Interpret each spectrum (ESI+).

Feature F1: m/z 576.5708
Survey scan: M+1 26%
MEDIUM: 67.0549 [C5H7+] 93.0703 [C7H9+]
STRONG: 55.0550 [C4H7+] 69.0707 [C5H9+] 81.0704 [C6H9+] 95.0860 [C7H11+] 264.2677 [C18H34N+] 336.3254 [C22H42NO+]
VERY STRONG: 558.5598 [C38H72NO+ loss of H2O] 576.5742 [C38H74NO2+ (precursor)]
Call: Fragments are those of a ceramide. Mass fits Cer 18:1;O2/20:0, C38H75NO3, as [M+H-H2O]+. tR 11.3 min. Energy setting: 40.

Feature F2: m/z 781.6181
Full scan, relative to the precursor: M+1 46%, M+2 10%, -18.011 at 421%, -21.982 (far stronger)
WEAK: 56.0503 [C3H6N+] 67.0550 [C5H7+] 79.0548 [C6H7+] 81.0704 [C6H9+]
MEDIUM: 71.0737
STRONG: 146.9815 598.5522 781.6174 [C43H87N2NaO6P+ (precursor)]
VERY STRONG: 86.0969 [C5H12N+] 722.5446 [C40H78NNaO6P+ loss of C3H9N]
Call: [M+Na]+ of SM 38:1;O2, C43H87N2O6P. Estimated probability 0.92. tR 11.4 min. Energy setting: 40.

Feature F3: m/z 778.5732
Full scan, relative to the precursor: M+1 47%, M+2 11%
WEAK: 294.3148 [C20H40N+]
MEDIUM: 67.0550 [C5H7+] 79.0548 [C6H7+] 81.0705 [C6H9+] 91.0546 [C7H7+] 93.0703 [C7H9+] 95.0859 [C7H11+] 105.0701 [C8H9+] 392.2911 [C20H43NO4P+]
VERY STRONG: 387.2883 [C25H39O3+]
Call: Likely formula C45H80NO7P ([M+H]+, ion C45H81NO7P+). Estimated probability 0.99. tR 11.4 min. Energy setting: 40.

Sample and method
Organism or sample type: Mus musculus
Acquired on: Thermo Q Exactive Plus Orbitrap
Treatment: transverse aortic constriction
Genotype: Fgf21 floxed control (wild type)
Time: 2 weeks post-surgery
Material: heart
Method: positive ion mode, reversed phase C18
Title: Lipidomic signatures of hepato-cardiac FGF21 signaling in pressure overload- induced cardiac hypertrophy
